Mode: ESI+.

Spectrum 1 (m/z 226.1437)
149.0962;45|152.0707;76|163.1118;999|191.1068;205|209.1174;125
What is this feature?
Ion formula C12H20NO3+; adduct and structure open. Retention 15.8 min.
Assigned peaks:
- 209.1174 = C12H17O3+ (loss of NH3)
- 191.1068 = C12H15O2+ (loss of H2O + NH3)
- 163.1118 = C11H15O+ (loss of CH5NO2)
- 152.0707 = C8H10NO2+ (loss of C4H10O)
- 149.0962 = C10H13O+ (loss of C2H7NO2)

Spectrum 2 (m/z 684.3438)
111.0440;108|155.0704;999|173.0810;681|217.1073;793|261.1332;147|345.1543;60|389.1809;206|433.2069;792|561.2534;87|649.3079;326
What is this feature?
Ion C30H54NO16+, likely [M+NH4]+ of C30H50O16; structure open. Likely class: Carboxylic acids and derivatives. Retention 15.8 min.
Assigned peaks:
- 649.3079 = C30H49O15+ (loss of H2O + NH3)
- 433.2069 = C20H33O10+
- 389.1809 = C18H29O9+
- 345.1543 = C16H25O8+
- 261.1332 = C12H21O6+
- 217.1073 = C10H17O5+
- 173.0810 = C8H13O4+
- 155.0704 = C8H11O3+
- 111.0440 = C6H7O2+

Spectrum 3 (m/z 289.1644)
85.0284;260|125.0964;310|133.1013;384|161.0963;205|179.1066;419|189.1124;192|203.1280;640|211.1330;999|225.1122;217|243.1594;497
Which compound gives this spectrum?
Ion C14H25O6+, likely [M+H]+ of C14H24O6; structure open. Retention 16.0 min.
Assigned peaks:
- 243.1594 = C13H23O4+ (loss of CH2O2)
- 225.1122 = C12H17O4+ (loss of C2H8O2)
- 211.1330 = C12H19O3+ (loss of C2H6O3)
- 203.1280 = C10H19O4+ (loss of C4H6O2)
- 189.1124 = C9H17O4+ (loss of C5H8O2)
- 179.1066 = C11H15O2+ (loss of C3H10O4)
- 161.0963 = C11H13O+ (loss of C3H12O5)
- 133.1013 = C10H13+ (loss of C4H12O6)
- 125.0964 = C8H13O+ (loss of C6H12O5)
- 85.0284 = C4H5O2+

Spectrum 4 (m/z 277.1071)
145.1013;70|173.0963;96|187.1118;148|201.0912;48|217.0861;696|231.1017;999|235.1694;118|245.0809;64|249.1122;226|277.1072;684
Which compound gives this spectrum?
Ion formula C15H17O5+; adduct and structure open. Retention 16.0 min.
Assigned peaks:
- 277.1072 = C15H17O5+ (precursor)
- 249.1122 = C14H17O4+ (loss of CO)
- 245.0809 = C14H13O4+ (loss of CH4O)
- 231.1017 = C14H15O3+ (loss of CH2O2)
- 217.0861 = C13H13O3+ (loss of C2H4O2)
- 201.0912 = C13H13O2+ (loss of C2H4O3)
- 187.1118 = C13H15O+ (loss of C2H2O4)
- 173.0963 = C12H13O+ (loss of C3H4O4)
- 145.1013 = C11H13+ (loss of C4H4O5)

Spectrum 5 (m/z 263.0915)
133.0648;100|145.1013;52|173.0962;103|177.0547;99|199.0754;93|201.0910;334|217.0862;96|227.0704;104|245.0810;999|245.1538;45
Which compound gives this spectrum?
Ion C14H15O5+, likely [M+H]+ of C14H14O5; structure open. Retention 16.0 min.
Assigned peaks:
- 245.0810 = C14H13O4+ (loss of H2O)
- 227.0704 = C14H11O3+ (loss of 2 H2O)
- 217.0862 = C13H13O3+ (loss of CH2O2)
- 201.0910 = C13H13O2+ (loss of CH2O3)
- 199.0754 = C13H11O2+ (loss of CH2O2 + H2O)
- 177.0547 = C10H9O3+ (loss of C4H6O2)
- 173.0962 = C12H13O+ (loss of C2H2O4)
- 145.1013 = C11H13+ (loss of C3H2O5)
- 133.0648 = C9H9O+ (loss of C5H6O4)

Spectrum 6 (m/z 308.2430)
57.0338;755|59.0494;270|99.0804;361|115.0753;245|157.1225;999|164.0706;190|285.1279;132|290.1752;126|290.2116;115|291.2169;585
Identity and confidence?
Ion C15H34NO5+, likely [M+NH4]+ of C15H30O5; structure open. Retention 16.0 min.
Possible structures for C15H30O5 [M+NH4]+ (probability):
- C=CCOCC(C)OCC(C)OCC(C)OCC(C)O: 0.44
- 2-[2-[2-(2-prop-2-enoxypropoxy)propoxy]propoxy]propan-1-ol, C=CCOC(C)COC(C)COC(C)COC(C)CO: 0.09
- CC1COC(C)COC(C)COC(C)COC(C)CO1 (in silico): 0.03
- other: 0.44
Assigned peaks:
- 291.2169 = C15H31O5+ (loss of NH3)
- 157.1225 = C9H17O2+ (loss of C6H17NO3)
- 115.0753 = C6H11O2+ (loss of C9H23NO3)
- 99.0804 = C6H11O+
- 59.0494 = C3H7O+
- 57.0338 = C3H5O+

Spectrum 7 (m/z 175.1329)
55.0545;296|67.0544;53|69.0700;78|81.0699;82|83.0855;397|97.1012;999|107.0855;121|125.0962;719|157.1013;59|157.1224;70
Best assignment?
Ion C9H19O3+, likely [M+H]+ of C9H18O3; structure open. Retention 16.1 min.
Possible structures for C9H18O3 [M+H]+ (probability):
- Methyl 8-hydroxyoctanoate, COC(=O)CCCCCCCO: 0.25
- CCCCCC(O)CC(=O)OC: 0.03
- other: 0.72
Assigned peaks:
- 157.1224 = C9H17O2+ (loss of H2O)
- 125.0962 = C8H13O+ (loss of CH6O2)
- 107.0855 = C8H11+ (loss of CH8O3)
- 97.1012 = C7H13+ (loss of C2H6O3)
- 83.0855 = C6H11+ (loss of C3H8O3)
- 81.0699 = C6H9+ (loss of C3H10O3)
- 69.0700 = C5H9+ (loss of C4H10O3)
- 67.0544 = C5H7+ (loss of C4H12O3)
- 55.0545 = C4H7+ (loss of C5H12O3)

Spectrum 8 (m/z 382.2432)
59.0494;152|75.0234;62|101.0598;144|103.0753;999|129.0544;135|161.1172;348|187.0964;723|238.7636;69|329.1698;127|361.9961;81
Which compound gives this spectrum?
Ion C17H36NO8+, likely [M+NH4]+ of C17H32O8; structure open. Retention 16.1 min.
Assigned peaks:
- 187.0964 = C9H15O4+ (loss of C8H21NO4)
- 161.1172 = C8H17O3+
- 129.0544 = C6H9O3+
- 103.0753 = C5H11O2+
- 101.0598 = C5H9O2+
- 59.0494 = C3H7O+

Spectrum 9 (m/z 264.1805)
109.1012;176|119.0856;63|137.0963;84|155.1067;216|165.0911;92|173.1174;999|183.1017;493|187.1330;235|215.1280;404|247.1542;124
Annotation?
Ion C12H26NO5+, likely [M+NH4]+ of C12H22O5; structure open. Retention 16.2 min.
Possible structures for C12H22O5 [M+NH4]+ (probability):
- dimethyl 2-hydroxydecanedioate, COC(=O)CCCCCCCC(O)C(=O)OC: 0.45
- dimethyl 2-methoxynonanedioate, COC(=O)CCCCCCC(OC)C(=O)OC: 0.04
- other: 0.51
Assigned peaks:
- 247.1542 = C12H23O5+ (loss of NH3)
- 215.1280 = C11H19O4+ (loss of CH7NO)
- 187.1330 = C10H19O3+ (loss of C2H7NO2)
- 183.1017 = C10H15O3+ (loss of C2H11NO2)
- 173.1174 = C9H17O3+ (loss of C3H9NO2)
- 165.0911 = C10H13O2+ (loss of C2H13NO3)
- 155.1067 = C9H15O2+ (loss of C3H11NO3)
- 137.0963 = C9H13O+ (loss of C3H13NO4)
- 119.0856 = C9H11+ (loss of C3H15NO5)
- 109.1012 = C8H13+ (loss of C4H13NO5)

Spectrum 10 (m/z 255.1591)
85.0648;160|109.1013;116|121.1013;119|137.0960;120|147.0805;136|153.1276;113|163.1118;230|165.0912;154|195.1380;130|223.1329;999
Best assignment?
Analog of Methyl jasmonate (CCC=CCC1C(=O)CCC1CC(=O)OC); mass difference +30.0106, +CH2O. That gives C14H22O4 ([M+H]+). Treat the relationship as a lead only. Retention 16.3 min.
Assigned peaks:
- 223.1329 = C13H19O3+ (loss of CH4O)
- 195.1380 = C12H19O2+ (loss of C2H4O2)
- 165.0912 = C10H13O2+ (loss of C4H10O2)
- 163.1118 = C11H15O+ (loss of C3H8O3)
- 153.1276 = C10H17O+ (loss of C4H6O3)
- 137.0960 = C9H13O+ (loss of C5H10O3)
- 109.1013 = C8H13+ (loss of C6H10O4)
- 85.0648 = C5H9O+ (loss of C9H14O3)

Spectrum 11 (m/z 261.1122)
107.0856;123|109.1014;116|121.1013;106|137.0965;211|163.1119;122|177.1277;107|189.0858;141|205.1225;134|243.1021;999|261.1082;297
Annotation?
Ion formula C15H17O4+; adduct and structure open. Retention 16.4 min.
Assigned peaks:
- 243.1021 = C15H15O3+ (loss of H2O)
- 205.1225 = C13H17O2+ (loss of C2O2)
- 177.1277 = C12H17O+ (loss of C3O3)
- 163.1119 = C11H15O+ (loss of C4H2O3)
- 137.0965 = C9H13O+ (loss of C6H4O3)
- 109.1014 = C8H13+ (loss of C7H4O4)
- 107.0856 = C8H11+ (loss of C7H6O4)

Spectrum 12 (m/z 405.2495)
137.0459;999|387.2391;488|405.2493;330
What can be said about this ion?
Ion C21H33N4O4+, likely [M+H]+ of C21H32N4O4; structure open. Retention 16.5 min.
Possible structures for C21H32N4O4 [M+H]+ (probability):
- O=C(O)CCCCCCCCCCCCCCC(=O)n1cnc2c(=O)[nH]cnc21 (in silico): 0.07
- CCCCCCC(C(=O)CCCCCCCC(=O)O)n1cnc2c(=O)[nH]cnc21 (in silico): 0.03
- other: 0.90
Assigned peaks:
- 405.2493 = C21H33N4O4+ (precursor)
- 387.2391 = C21H31N4O3+ (loss of H2O)
- 137.0459 = C5H5N4O+

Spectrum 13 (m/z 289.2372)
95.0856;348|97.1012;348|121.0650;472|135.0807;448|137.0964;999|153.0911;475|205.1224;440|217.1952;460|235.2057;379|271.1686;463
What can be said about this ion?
Ion C16H33O4+, likely [M+H]+ of C16H32O4; structure open. Retention 16.5 min.
Assigned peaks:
- 235.2057 = C16H27O+ (loss of 3 H2O)
- 217.1952 = C16H25+ (loss of H8O4)
- 153.0911 = C9H13O2+ (loss of C7H20O2)
- 137.0964 = C9H13O+ (loss of C7H20O3)
- 135.0807 = C9H11O+ (loss of C7H22O3)
- 121.0650 = C8H9O+ (loss of C8H24O3)
- 97.1012 = C7H13+ (loss of C9H20O4)
- 95.0856 = C7H11+ (loss of C9H22O4)

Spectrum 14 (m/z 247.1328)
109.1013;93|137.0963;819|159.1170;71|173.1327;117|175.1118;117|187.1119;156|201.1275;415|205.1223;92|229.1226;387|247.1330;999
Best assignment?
Ion formula C15H19O3+; adduct and structure open. Retention 17.1 min.
Assigned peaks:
- 247.1330 = C15H19O3+ (precursor)
- 229.1226 = C15H17O2+ (loss of H2O)
- 205.1223 = C13H17O2+ (loss of C2H2O)
- 201.1275 = C14H17O+ (loss of CH2O2)
- 187.1119 = C13H15O+ (loss of C2H4O2)
- 175.1118 = C12H15O+ (loss of C3H4O2)
- 173.1327 = C13H17+ (loss of C2H2O3)
- 159.1170 = C12H15+ (loss of C3H4O3)
- 137.0963 = C9H13O+ (loss of C6H6O2)
- 109.1013 = C8H13+ (loss of C7H6O3)

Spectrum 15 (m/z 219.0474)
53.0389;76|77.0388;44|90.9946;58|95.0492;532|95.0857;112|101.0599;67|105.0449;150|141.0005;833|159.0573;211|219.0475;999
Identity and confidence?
Ion formula C12H11O2S+; adduct and structure open. Likely class: Benzene and substituted derivatives. Retention 17.2 min.
Assigned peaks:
- 219.0475 = C12H11O2S+ (precursor)
- 141.0005 = C6H5O2S+ (loss of C6H6)
- 95.0492 = C6H7O+ (loss of C6H4OS)
- 77.0388 = C6H5+ (loss of C6H6O2S)
- 53.0389 = C4H5+ (loss of C8H6O2S)

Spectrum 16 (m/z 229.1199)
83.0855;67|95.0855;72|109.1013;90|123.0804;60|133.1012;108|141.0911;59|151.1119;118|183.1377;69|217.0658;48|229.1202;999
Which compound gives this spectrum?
Ion formula C13H18NaO2+; adduct and structure open. This ion alone may not settle the call. Retention 17.2 min.
Assigned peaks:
- 229.1202 = C13H18NaO2+ (precursor)
- 151.1119 = C10H15O+ (loss of C3H3NaO)
- 141.0911 = C8H13O2+ (loss of C5H5Na)
- 133.1012 = C10H13+ (loss of C3H5NaO2)
- 123.0804 = C8H11O+ (loss of C5H7NaO)
- 109.1013 = C8H13+ (loss of C5H5NaO2)
- 95.0855 = C7H11+ (loss of C6H7NaO2)
- 83.0855 = C6H11+ (loss of C7H7NaO2)

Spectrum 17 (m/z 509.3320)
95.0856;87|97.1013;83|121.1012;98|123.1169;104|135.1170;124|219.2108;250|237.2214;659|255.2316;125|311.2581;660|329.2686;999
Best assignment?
Ion C25H49O10+, likely [M+H]+ of C25H48O10; structure open. Retention 17.2 min.
Assigned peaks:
- 329.2686 = C19H37O4+ (loss of C6H12O6)
- 311.2581 = C19H35O3+ (loss of C6H14O7)
- 255.2316 = C16H31O2+
- 237.2214 = C16H29O+
- 219.2108 = C16H27+
- 135.1170 = C10H15+
- 123.1169 = C9H15+
- 97.1013 = C7H13+
- 95.0856 = C7H11+

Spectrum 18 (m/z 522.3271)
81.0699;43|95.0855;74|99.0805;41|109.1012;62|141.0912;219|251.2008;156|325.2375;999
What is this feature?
Ion C25H48NO10+, likely [M+NH4]+ of C25H44O10; structure open. Retention 17.4 min.
Assigned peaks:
- 325.2375 = C19H33O4+ (loss of C6H15NO6)
- 251.2008 = C16H27O2+
- 141.0912 = C8H13O2+
- 109.1012 = C8H13+
- 99.0805 = C6H11O+
- 95.0855 = C7H11+
- 81.0699 = C6H9+

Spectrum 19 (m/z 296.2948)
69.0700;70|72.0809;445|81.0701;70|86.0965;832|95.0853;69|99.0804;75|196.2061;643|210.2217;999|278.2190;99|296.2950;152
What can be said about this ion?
Ion C19H38NO+, likely [M+H]+ of C19H37NO; structure open. Retention 17.5 min.
Assigned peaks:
- 296.2950 = C19H38NO+ (precursor)
- 210.2217 = C14H28N+ (loss of C5H10O)
- 196.2061 = C13H26N+ (loss of C6H12O)
- 99.0804 = C6H11O+ (loss of C13H27N)
- 95.0853 = C7H11+
- 86.0965 = C5H12N+
- 81.0701 = C6H9+
- 72.0809 = C4H10N+
- 69.0700 = C5H9+

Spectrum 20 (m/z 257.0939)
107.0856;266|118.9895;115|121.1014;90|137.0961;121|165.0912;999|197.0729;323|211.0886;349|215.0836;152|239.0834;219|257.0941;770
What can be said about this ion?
Ion formula C13H18ClO3+; adduct and structure open. Retention 17.5 min.
Assigned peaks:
- 257.0941 = C13H18ClO3+ (precursor)
- 239.0834 = C13H16ClO2+ (loss of H2O)
- 215.0836 = C11H16ClO2+ (loss of C2H2O)
- 211.0886 = C12H16ClO+ (loss of CH2O2)
- 197.0729 = C11H14ClO+ (loss of C2H4O2)
- 165.0912 = C10H13O2+ (loss of C3H5ClO)
- 137.0961 = C9H13O+ (loss of C4H5ClO2)
- 118.9895 = C4H4ClO2+ (loss of C9H14O)
- 107.0856 = C8H11+ (loss of C5H7ClO3)

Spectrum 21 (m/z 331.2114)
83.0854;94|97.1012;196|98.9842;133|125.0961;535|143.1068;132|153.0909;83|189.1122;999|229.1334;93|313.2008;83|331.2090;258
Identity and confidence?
Ion C17H31O6+, likely [M+H]+ of C17H30O6; structure open. Retention 17.5 min.
Possible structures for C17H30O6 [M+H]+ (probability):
- O=C(O)CCCCCCCOC(=O)CCCCCCCC(=O)O (in silico): 0.10
- other: 0.90
Assigned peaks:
- 331.2090 = C17H31O6+ (precursor)
- 313.2008 = C17H29O5+ (loss of H2O)
- 189.1122 = C9H17O4+ (loss of C8H14O2)
- 153.0909 = C9H13O2+ (loss of C8H18O4)
- 143.1068 = C8H15O2+ (loss of C9H16O4)
- 125.0961 = C8H13O+
- 97.1012 = C7H13+
- 83.0854 = C6H11+

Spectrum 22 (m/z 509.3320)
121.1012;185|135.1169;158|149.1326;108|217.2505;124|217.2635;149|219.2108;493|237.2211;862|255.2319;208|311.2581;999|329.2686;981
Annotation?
Ion C25H49O10+, likely [M+H]+ of C25H48O10; structure open. Retention 17.6 min.
Assigned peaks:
- 329.2686 = C19H37O4+ (loss of C6H12O6)
- 311.2581 = C19H35O3+ (loss of C6H14O7)
- 255.2319 = C16H31O2+
- 237.2211 = C16H29O+
- 219.2108 = C16H27+
- 149.1326 = C11H17+
- 135.1169 = C10H15+

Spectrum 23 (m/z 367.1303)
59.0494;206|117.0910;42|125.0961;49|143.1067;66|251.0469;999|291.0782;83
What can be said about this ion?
Ion C18H24O6P+, likely [M+H]+ of C18H23O6P; structure open. Likely class: Organic phosphoric acids and derivatives. Retention 17.7 min.
Assigned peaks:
- 291.0782 = C15H16O4P+ (loss of C3H8O2)
- 251.0469 = C12H12O4P+ (loss of C6H12O2)
- 143.1067 = C8H15O2+
- 125.0961 = C8H13O+
- 117.0910 = C6H13O2+
- 59.0494 = C3H7O+

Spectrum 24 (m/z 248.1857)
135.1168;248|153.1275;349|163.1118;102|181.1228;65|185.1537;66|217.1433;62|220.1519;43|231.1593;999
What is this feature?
Ion C12H26NO4+, likely [M+NH4]+ of C12H22O4; structure open. Retention 17.7 min.
Possible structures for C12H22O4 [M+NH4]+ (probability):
- Dodecanedioic acid, O=C(O)CCCCCCCCCCC(=O)O: 0.30
- 11-methoxy-11-oxoundecanoic acid, COC(=O)CCCCCCCCCC(=O)O: 0.28
- other: 0.42
Assigned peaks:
- 231.1593 = C12H23O4+ (loss of NH3)
- 217.1433 = C11H21O4+ (loss of CH5N)
- 185.1537 = C11H21O2+ (loss of CH5NO2)
- 181.1228 = C11H17O2+ (loss of CH9NO2)
- 163.1118 = C11H15O+ (loss of CH11NO3)
- 153.1275 = C10H17O+ (loss of C2H9NO3)
- 135.1168 = C10H15+ (loss of C2H11NO4)

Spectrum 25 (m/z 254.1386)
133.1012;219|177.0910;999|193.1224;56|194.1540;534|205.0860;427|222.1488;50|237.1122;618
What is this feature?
Ion formula C13H20NO4+; adduct and structure open. Likely class: Benzene and substituted derivatives. Retention 17.8 min.
Assigned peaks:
- 237.1122 = C13H17O4+ (loss of NH3)
- 205.0860 = C12H13O3+ (loss of CH7NO)
- 193.1224 = C12H17O2+ (loss of CH3NO2)
- 177.0910 = C11H13O2+ (loss of C2H7NO2)
- 133.1012 = C10H13+ (loss of C3H7NO4)

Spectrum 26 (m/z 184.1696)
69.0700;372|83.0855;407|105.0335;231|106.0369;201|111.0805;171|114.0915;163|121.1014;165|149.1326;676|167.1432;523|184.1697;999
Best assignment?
Ion formula C11H22NO+; adduct and structure open. Retention 17.8 min.
Possible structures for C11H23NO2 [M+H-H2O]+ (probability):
- 3-hydroxyundecanamide, CCCCCCCCC(O)CC(N)=O: 0.05
- other: 0.95
Assigned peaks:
- 184.1697 = C11H22NO+ (precursor)
- 167.1432 = C11H19O+ (loss of NH3)
- 149.1326 = C11H17+ (loss of H2O + NH3)
- 114.0915 = C6H12NO+ (loss of C5H10)
- 111.0805 = C7H11O+ (loss of C4H11N)
- 83.0855 = C6H11+ (loss of C5H11NO)
- 69.0700 = C5H9+ (loss of C6H13NO)

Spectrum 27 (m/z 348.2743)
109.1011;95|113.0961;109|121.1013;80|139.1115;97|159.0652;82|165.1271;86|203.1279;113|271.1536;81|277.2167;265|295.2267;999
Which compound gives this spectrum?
Ion C18H38NO5+, likely [M+NH4]+ of C18H34O5; structure open. Likely class: Fatty Acyls. Retention 17.9 min.
Assigned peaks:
- 295.2267 = C18H31O3+ (loss of 2 H2O + NH3)
- 277.2167 = C18H29O2+ (loss of H9NO3)
- 203.1279 = C10H19O4+ (loss of C8H19NO)
- 165.1271 = C11H17O+ (loss of C7H21NO4)
- 159.0652 = C7H11O4+ (loss of C11H27NO)
- 139.1115 = C9H15O+
- 113.0961 = C7H13O+
- 109.1011 = C8H13+

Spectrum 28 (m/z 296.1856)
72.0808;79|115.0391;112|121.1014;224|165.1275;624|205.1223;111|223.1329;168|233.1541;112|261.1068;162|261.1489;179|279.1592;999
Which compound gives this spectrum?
Ion formula C16H26NO4+; adduct and structure open. Retention 18.0 min.
Assigned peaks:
- 279.1592 = C16H23O4+ (loss of NH3)
- 261.1489 = C16H21O3+ (loss of H2O + NH3)
- 233.1541 = C15H21O2+ (loss of CH5NO2)
- 223.1329 = C13H19O3+ (loss of C3H7NO)
- 205.1223 = C13H17O2+ (loss of C3H9NO2)
- 165.1275 = C11H17O+ (loss of C5H9NO3)
- 115.0391 = C5H7O3+ (loss of C11H19NO)

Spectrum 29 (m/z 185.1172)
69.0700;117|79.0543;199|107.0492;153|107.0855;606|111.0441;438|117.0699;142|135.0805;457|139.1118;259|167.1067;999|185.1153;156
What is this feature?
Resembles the [M+H]+ spectrum of 2-((1S)-1-Hydroxypentyl)-4-methoxy-2,3-dihydropyran-6-one (CCCCC(O)C1CC(OC)=CC(=O)O1, m/z 215.1278); the precursor differs by -CH2O. Formula C10H16O3, [M+H]+. The formula is firmer than the structure. Retention 18.0 min.
Assigned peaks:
- 185.1153 = C10H17O3+ (precursor)
- 167.1067 = C10H15O2+ (loss of H2O)
- 139.1118 = C9H15O+ (loss of CH2O2)
- 135.0805 = C9H11O+ (loss of CH6O2)
- 117.0699 = C9H9+ (loss of CH8O3)
- 111.0441 = C6H7O2+ (loss of C4H10O)
- 107.0855 = C8H11+ (loss of C2H6O3)
- 107.0492 = C7H7O+ (loss of C3H10O2)
- 79.0543 = C6H7+ (loss of C4H10O3)
- 69.0700 = C5H9+ (loss of C5H8O3)

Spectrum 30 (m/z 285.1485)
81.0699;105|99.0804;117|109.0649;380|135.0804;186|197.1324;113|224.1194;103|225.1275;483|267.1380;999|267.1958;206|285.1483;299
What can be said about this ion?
Ion formula C18H21O3+; adduct and structure open. Retention 18.1 min.
Assigned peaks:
- 285.1483 = C18H21O3+ (precursor)
- 267.1380 = C18H19O2+ (loss of H2O)
- 225.1275 = C16H17O+ (loss of C2H4O2)
- 224.1194 = C16H16O+•
- 197.1324 = C15H17+ (loss of C3H4O3)
- 135.0804 = C9H11O+ (loss of C9H10O2)
- 109.0649 = C7H9O+ (loss of C11H12O2)
- 99.0804 = C6H11O+ (loss of C12H10O2)
- 81.0699 = C6H9+

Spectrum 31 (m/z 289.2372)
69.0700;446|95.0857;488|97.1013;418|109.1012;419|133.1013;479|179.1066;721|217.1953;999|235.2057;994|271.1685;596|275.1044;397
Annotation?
Ion C16H33O4+, likely [M+H]+ of C16H32O4; structure open. Retention 18.1 min.
Assigned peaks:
- 235.2057 = C16H27O+ (loss of 3 H2O)
- 217.1953 = C16H25+ (loss of H8O4)
- 133.1013 = C10H13+ (loss of C6H20O4)
- 109.1012 = C8H13+ (loss of C8H20O4)
- 97.1013 = C7H13+ (loss of C9H20O4)
- 95.0857 = C7H11+ (loss of C9H22O4)
- 69.0700 = C5H9+

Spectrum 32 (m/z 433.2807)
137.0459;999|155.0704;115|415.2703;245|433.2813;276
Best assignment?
Tentative composition C23H37N4O4+. Retention 18.1 min.
Assigned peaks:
- 433.2813 = C23H37N4O4+ (precursor)
- 415.2703 = C23H35N4O3+ (loss of H2O)
- 155.0704 = C8H11O3+
- 137.0459 = C5H5N4O+

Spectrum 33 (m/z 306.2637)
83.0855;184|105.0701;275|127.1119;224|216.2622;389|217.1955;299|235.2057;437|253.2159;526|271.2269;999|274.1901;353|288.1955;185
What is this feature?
Ion formula C16H36NO4+; adduct and structure open. This ion alone may not settle the call. Retention 18.2 min.
Assigned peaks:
- 271.2269 = C16H31O3+ (loss of H2O + NH3)
- 253.2159 = C16H29O2+ (loss of 2 H2O + NH3)
- 235.2057 = C16H27O+ (loss of H9NO3)
- 217.1955 = C16H25+ (loss of H11NO4)
- 127.1119 = C8H15O+ (loss of C8H21NO3)
- 105.0701 = C8H9+
- 83.0855 = C6H11+

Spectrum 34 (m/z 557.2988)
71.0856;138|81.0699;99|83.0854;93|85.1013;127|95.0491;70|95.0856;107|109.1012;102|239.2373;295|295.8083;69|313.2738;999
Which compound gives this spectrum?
Ion C25H49O11S+, likely [M+H]+ of C25H48O11S; structure open. Likely class: Glycerolipids. Retention 18.3 min.
Assigned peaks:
- 313.2738 = C19H37O3+
- 239.2373 = C16H31O+
- 109.1012 = C8H13+
- 95.0856 = C7H11+
- 95.0491 = C6H7O+
- 85.1013 = C6H13+
- 83.0854 = C6H11+
- 81.0699 = C6H9+
- 71.0856 = C5H11+

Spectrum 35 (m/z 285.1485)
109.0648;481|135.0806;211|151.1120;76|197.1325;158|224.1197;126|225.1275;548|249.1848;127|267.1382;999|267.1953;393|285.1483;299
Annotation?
Ion formula C18H21O3+; adduct and structure open. Retention 18.5 min.
Assigned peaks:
- 285.1483 = C18H21O3+ (precursor)
- 267.1382 = C18H19O2+ (loss of H2O)
- 225.1275 = C16H17O+ (loss of C2H4O2)
- 224.1197 = C16H16O+•
- 197.1325 = C15H17+ (loss of C3H4O3)
- 151.1120 = C10H15O+ (loss of C8H6O2)
- 135.0806 = C9H11O+ (loss of C9H10O2)
- 109.0648 = C7H9O+ (loss of C11H12O2)

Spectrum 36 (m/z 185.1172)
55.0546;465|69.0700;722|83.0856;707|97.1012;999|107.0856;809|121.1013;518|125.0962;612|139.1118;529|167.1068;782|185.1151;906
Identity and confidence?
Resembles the [M+H-H2O]+ spectrum of FA 13:1;O2 (m/z 227.1642); the precursor differs by -C3H6. That gives C10H17O3+. Treat the relationship as a lead only. Retention 18.6 min.
Assigned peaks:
- 139.1118 = C9H15O+ (loss of CH2O2)
- 125.0962 = C8H13O+ (loss of C2H4O2)
- 107.0856 = C8H11+ (loss of C2H6O3)
- 97.1012 = C7H13+ (loss of C3H4O3)
- 83.0856 = C6H11+ (loss of C4H6O3)
- 69.0700 = C5H9+ (loss of C5H8O3)
- 55.0546 = C4H7+ (loss of C6H10O3)

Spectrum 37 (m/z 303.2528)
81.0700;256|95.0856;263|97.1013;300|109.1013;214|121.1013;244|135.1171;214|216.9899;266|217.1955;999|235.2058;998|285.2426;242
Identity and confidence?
Ion C17H35O4+, likely [M+H]+ of C17H34O4; structure open. Likely class: Fatty Acyls. Retention 18.8 min.
Possible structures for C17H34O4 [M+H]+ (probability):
- methyl 10,16-dihydroxyhexadecanoate, COC(=O)CCCCCCCCC(O)CCCCCCO: 0.28
- methyl 9,16-dihydroxyhexadecanoate, COC(=O)CCCCCCCC(O)CCCCCCCO: 0.14
- methyl 7,16-dihydroxyhexadecanoate, COC(=O)CCCCCC(O)CCCCCCCCCO: 0.04
- methyl 8,16-dihydroxyhexadecanoate, COC(=O)CCCCCCC(O)CCCCCCCCO: 0.03
- other: 0.51
Assigned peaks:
- 285.2426 = C17H33O3+ (loss of H2O)
- 235.2058 = C16H27O+ (loss of CH8O3)
- 217.1955 = C16H25+ (loss of CH10O4)
- 135.1171 = C10H15+ (loss of C7H20O4)
- 109.1013 = C8H13+ (loss of C9H22O4)
- 97.1013 = C7H13+
- 95.0856 = C7H11+
- 81.0700 = C6H9+

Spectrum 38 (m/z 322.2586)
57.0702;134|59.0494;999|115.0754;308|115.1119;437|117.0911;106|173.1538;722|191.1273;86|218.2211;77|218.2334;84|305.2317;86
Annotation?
Ion C16H36NO5+, likely [M+NH4]+ of C16H32O5; structure open. Likely class: Organooxygen compounds. Retention 18.9 min.
Assigned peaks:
- 305.2317 = C16H33O5+ (loss of NH3)
- 191.1273 = C9H19O4+ (loss of C7H17NO)
- 173.1538 = C10H21O2+ (loss of C6H15NO3)
- 117.0911 = C6H13O2+
- 115.1119 = C7H15O+
- 115.0754 = C6H11O2+
- 59.0494 = C3H7O+
- 57.0702 = C4H9+

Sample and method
Source given for the study: environmental samples
Study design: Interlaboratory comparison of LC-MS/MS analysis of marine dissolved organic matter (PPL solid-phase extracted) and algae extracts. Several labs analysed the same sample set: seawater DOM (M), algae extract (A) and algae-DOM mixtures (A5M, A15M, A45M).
Method: laboratory 24
Extract: PPL solid-phase extraction
Material: algae extract
Project: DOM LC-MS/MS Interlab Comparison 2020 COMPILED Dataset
